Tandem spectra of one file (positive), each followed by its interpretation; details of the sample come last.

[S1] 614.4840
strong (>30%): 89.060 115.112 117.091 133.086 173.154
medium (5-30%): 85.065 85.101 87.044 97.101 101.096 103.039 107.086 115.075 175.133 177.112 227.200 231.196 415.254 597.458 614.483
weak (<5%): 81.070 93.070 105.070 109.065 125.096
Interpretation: Likely formula C31H64O10 ([M+NH4]+, ion C31H68NO10+). tR 10.9 min.
Peak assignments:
  81.070 C6H9+
  85.065 C5H9O+
  85.101 C6H13+
  87.044 C4H7O2+
  89.060 C4H9O2+
  93.070 C7H9+
  97.101 C7H13+
  101.096 C6H13O+
  103.039 C4H7O3+
  105.070 C8H9+
  107.086 C8H11+
  109.065 C7H9O+
  115.075 C6H11O2+
  115.112 C7H15O+
  117.091 C6H13O2+
  125.096 C8H13O+
  133.086 C6H13O3+
  173.154 C10H21O2+
  175.133 C9H19O3+
  177.112 C8H17O4+
  227.200 C14H27O2+
  231.196 C13H27O3+
  415.254 C18H39O10+
  597.458 C31H65O10+ (NH3 lost)
  614.483 precursor
Candidates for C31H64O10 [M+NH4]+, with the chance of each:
  CCCCOCC(C)OCC(C)OCC(C)OCC(C)OCC(C)OCC(C)OCC(C)OCC(C)OCC(C)O: 43%
  CCCCOC(C)COC(C)COC(C)COC(C)COC(C)COC(C)COC(C)COC(C)COC(C)CO: 14%
  something else: 43%

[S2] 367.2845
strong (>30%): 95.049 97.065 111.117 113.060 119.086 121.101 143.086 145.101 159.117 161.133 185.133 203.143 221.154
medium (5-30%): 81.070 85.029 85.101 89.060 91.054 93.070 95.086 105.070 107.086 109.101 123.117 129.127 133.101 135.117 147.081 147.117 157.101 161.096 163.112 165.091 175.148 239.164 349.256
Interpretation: Ion formula C22H39O4+; adduct and structure open. tR 10.8 min.
Peak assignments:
  81.070 C6H9+
  85.029 C4H5O2+
  85.101 C6H13+
  91.054 C7H7+
  93.070 C7H9+
  95.049 C6H7O+
  95.086 C7H11+
  97.065 C6H9O+
  105.070 C8H9+
  107.086 C8H11+
  109.101 C8H13+
  111.117 C8H15+
  113.060 C6H9O2+
  119.086 C9H11+
  121.101 C9H13+
  123.117 C9H15+
  129.127 C8H17O+
  133.101 C10H13+
  135.117 C10H15+
  143.086 C11H11+
  145.101 C11H13+
  147.081 C10H11O+
  147.117 C11H15+
  157.101 C12H13+
  159.117 C12H15+
  161.096 C11H13O+
  161.133 C12H17+
  163.112 C11H15O+
  165.091 C10H13O2+
  175.148 C13H19+
  185.133 C14H17+
  221.154 C14H21O2+
  239.164 C14H23O3+

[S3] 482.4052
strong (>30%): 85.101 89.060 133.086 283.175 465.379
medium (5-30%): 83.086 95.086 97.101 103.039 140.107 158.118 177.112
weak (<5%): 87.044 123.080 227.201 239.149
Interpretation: Ion formula C25H56NO7+; adduct and structure open. tR 10.9 min.
Peak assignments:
  83.086 C6H11+
  85.101 C6H13+
  87.044 C4H7O2+
  95.086 C7H11+
  97.101 C7H13+
  103.039 C4H7O3+
  123.080 C8H11O+
  158.118 C8H16NO2+
  227.201 C14H27O2+
  239.149 C10H23O6+
  283.175 C12H27O7+
  465.379 C25H53O7+ (NH3 lost)

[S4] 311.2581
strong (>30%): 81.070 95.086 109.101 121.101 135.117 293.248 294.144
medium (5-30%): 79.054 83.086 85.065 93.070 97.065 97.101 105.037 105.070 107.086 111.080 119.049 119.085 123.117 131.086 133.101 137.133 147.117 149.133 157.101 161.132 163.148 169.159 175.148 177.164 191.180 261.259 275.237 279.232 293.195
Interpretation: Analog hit: FA 20:2 | [M+H]+ | delta +1.9793 | +O -CH2. Ion C19H35O3+, neutral C19H34O3. The formula is firmer than the structure. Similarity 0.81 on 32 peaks. tR 10.8 min.
Peak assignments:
  79.054 C6H7+
  81.070 C6H9+
  83.086 C6H11+
  85.065 C5H9O+
  93.070 C7H9+
  95.086 C7H11+
  97.065 C6H9O+
  97.101 C7H13+
  105.070 C8H9+
  107.086 C8H11+
  109.101 C8H13+
  111.080 C7H11O+
  119.085 C9H11+
  121.101 C9H13+
  123.117 C9H15+
  133.101 C10H13+
  135.117 C10H15+
  137.133 C10H17+
  147.117 C11H15+
  149.133 C11H17+
  161.132 C12H17+
  163.148 C12H19+
  177.164 C13H21+
  191.180 C14H23+
  275.237 C19H31O+ (2 H2O lost)
  293.248 C19H33O2+ (H2O lost)

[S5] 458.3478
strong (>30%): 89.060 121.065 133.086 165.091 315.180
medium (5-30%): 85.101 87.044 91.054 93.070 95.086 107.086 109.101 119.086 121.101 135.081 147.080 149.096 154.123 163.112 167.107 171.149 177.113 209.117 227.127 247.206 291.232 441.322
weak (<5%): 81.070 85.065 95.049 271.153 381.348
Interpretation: Ion formula C25H48NO6+; adduct and structure open. tR 10.9 min.
Peak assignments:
  81.070 C6H9+
  85.065 C5H9O+
  85.101 C6H13+
  87.044 C4H7O2+
  91.054 C7H7+
  93.070 C7H9+
  95.049 C6H7O+
  95.086 C7H11+
  107.086 C8H11+
  109.101 C8H13+
  119.086 C9H11+
  121.065 C8H9O+
  121.101 C9H13+
  135.081 C9H11O+
  147.080 C10H11O+
  149.096 C10H13O+
  154.123 C9H16NO+
  163.112 C11H15O+
  165.091 C10H13O2+
  167.107 C10H15O2+
  209.117 C12H17O3+
  227.127 C12H19O4+
  247.206 C17H27O+
  315.180 C16H27O6+
  441.322 C25H45O6+ (NH3 lost)

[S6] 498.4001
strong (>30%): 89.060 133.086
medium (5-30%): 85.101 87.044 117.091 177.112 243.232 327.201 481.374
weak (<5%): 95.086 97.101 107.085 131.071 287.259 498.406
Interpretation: Likely formula C25H52O8 ([M+NH4]+, ion C25H56NO8+). tR 10.7 min.
Peak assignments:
  85.101 C6H13+
  87.044 C4H7O2+
  89.060 C4H9O2+
  95.086 C7H11+
  97.101 C7H13+
  107.085 C8H11+
  117.091 C6H13O2+
  131.071 C6H11O3+
  133.086 C6H13O3+
  177.112 C8H17O4+
  243.232 C15H31O2+
  327.201 C14H31O8+
  481.374 C25H53O8+ (NH3 lost)
  498.406 precursor
Candidates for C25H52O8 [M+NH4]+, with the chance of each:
  CCCCCCCCCCCOCCOCCOCCOCCOCCOCCOCCO: 53%
  something else: 47%

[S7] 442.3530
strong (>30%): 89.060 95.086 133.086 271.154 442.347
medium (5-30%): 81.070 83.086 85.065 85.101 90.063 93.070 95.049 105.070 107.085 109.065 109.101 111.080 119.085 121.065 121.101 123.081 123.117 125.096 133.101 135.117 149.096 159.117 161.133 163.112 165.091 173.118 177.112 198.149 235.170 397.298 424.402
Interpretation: Ion formula probably C25H48NO5+. tR 10.8 min.
Peak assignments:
  81.070 C6H9+
  83.086 C6H11+
  85.065 C5H9O+
  85.101 C6H13+
  93.070 C7H9+
  95.049 C6H7O+
  95.086 C7H11+
  105.070 C8H9+
  107.085 C8H11+
  109.065 C7H9O+
  109.101 C8H13+
  111.080 C7H11O+
  119.085 C9H11+
  121.065 C8H9O+
  121.101 C9H13+
  123.081 C8H11O+
  123.117 C9H15+
  125.096 C8H13O+
  133.101 C10H13+
  135.117 C10H15+
  149.096 C10H13O+
  159.117 C12H15+
  161.133 C12H17+
  163.112 C11H15O+
  165.091 C10H13O2+
  173.118 C9H17O3+
  198.149 C11H20NO2+
  235.170 C15H23O2+
  271.154 C14H23O5+

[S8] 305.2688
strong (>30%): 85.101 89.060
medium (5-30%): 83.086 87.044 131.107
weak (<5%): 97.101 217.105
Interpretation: Likely formula C17H36O4 ([M+H]+, ion C17H37O4+). tR 10.7 min.
Peak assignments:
  83.086 C6H11+
  85.101 C6H13+
  87.044 C4H7O2+
  97.101 C7H13+
  131.107 C7H15O2+
Candidates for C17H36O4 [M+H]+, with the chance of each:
  CCCCCCCCCCOCCOCCOCC(C)O (in silico): 17%
  CCCCCCCCCCOCCOCCOCCCO (in silico): 3%
  something else: 80%

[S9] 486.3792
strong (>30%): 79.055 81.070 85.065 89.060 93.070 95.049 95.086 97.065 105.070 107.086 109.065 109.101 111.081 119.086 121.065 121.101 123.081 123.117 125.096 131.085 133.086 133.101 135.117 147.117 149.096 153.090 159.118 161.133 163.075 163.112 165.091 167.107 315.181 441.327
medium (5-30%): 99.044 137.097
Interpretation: Ion formula probably C27H52NO6+. tR 10.8 min.
Peak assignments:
  79.055 C6H7+
  81.070 C6H9+
  85.065 C5H9O+
  93.070 C7H9+
  95.049 C6H7O+
  95.086 C7H11+
  97.065 C6H9O+
  99.044 C5H7O2+
  105.070 C8H9+
  107.086 C8H11+
  109.065 C7H9O+
  109.101 C8H13+
  111.081 C7H11O+
  119.086 C9H11+
  121.065 C8H9O+
  121.101 C9H13+
  123.081 C8H11O+
  123.117 C9H15+
  125.096 C8H13O+
  131.085 C10H11+
  133.101 C10H13+
  135.117 C10H15+
  137.097 C9H13O+
  147.117 C11H15+
  149.096 C10H13O+
  153.090 C9H13O2+
  159.118 C12H15+
  161.133 C12H17+
  163.075 C10H11O2+
  163.112 C11H15O+
  165.091 C10H13O2+
  167.107 C10H15O2+
  315.181 C16H27O6+

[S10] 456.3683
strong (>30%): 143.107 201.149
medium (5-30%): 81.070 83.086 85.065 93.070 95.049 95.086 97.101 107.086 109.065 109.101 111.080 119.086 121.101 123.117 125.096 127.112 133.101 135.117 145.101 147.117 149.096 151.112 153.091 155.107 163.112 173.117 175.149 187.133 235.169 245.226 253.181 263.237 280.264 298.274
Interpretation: Ion formula probably C26H50NO5+. tR 10.9 min.
Peak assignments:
  81.070 C6H9+
  83.086 C6H11+
  85.065 C5H9O+
  93.070 C7H9+
  95.049 C6H7O+
  95.086 C7H11+
  97.101 C7H13+
  107.086 C8H11+
  109.065 C7H9O+
  109.101 C8H13+
  111.080 C7H11O+
  119.086 C9H11+
  121.101 C9H13+
  123.117 C9H15+
  125.096 C8H13O+
  127.112 C8H15O+
  133.101 C10H13+
  135.117 C10H15+
  143.107 C8H15O2+
  145.101 C11H13+
  147.117 C11H15+
  149.096 C10H13O+
  151.112 C10H15O+
  153.091 C9H13O2+
  155.107 C9H15O2+
  163.112 C11H15O+
  173.117 C9H17O3+
  175.149 C13H19+
  187.133 C10H19O3+
  201.149 C11H21O3+
  235.169 C15H23O2+
  245.226 C18H29+
  253.181 C15H25O3+
  263.237 C18H31O+
  280.264 C18H34NO+
  298.274 C18H36NO2+

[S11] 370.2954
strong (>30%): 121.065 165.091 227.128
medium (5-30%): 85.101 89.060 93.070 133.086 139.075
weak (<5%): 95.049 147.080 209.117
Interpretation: Likely formula C21H36O4 ([M+NH4]+, ion C21H40NO4+). tR 10.8 min.
Peak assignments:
  85.101 C6H13+
  93.070 C7H9+
  95.049 C6H7O+
  121.065 C8H9O+
  139.075 C8H11O2+
  147.080 C10H11O+
  165.091 C10H13O2+
  227.128 C12H19O4+
Candidates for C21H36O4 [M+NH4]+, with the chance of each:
  CCCCCCC(C)(C)c1ccc(OCCOCCOCCO)cc1: 29%
  something else: 71%

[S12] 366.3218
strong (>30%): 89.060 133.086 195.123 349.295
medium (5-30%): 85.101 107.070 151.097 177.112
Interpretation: Likely formula C19H40O5 ([M+NH4]+, ion C19H44NO5+). Likely class: Organooxygen compounds. tR 10.8 min.
Peak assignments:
  85.101 C6H13+
  107.070 C4H11O3+
  151.097 C6H15O4+
  195.123 C8H19O5+
  349.295 C19H41O5+ (NH3 lost)
Candidates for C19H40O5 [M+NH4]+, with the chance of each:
  2-[2-[2-(2-undecoxyethoxy)ethoxy]ethoxy]ethanol, CCCCCCCCCCCOCCOCCOCCOCCO: 49%
  something else: 51%

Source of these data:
Source given for the study: environmental samples
Mass spectrometer: Q Exactive
Study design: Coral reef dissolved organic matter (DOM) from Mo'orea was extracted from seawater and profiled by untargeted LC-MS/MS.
Method: Q Exactive LC-MS/MS, PPL extract
Material: seawater DOM (PPL extract)
Setting: coral reef, Mo'orea
Dataset: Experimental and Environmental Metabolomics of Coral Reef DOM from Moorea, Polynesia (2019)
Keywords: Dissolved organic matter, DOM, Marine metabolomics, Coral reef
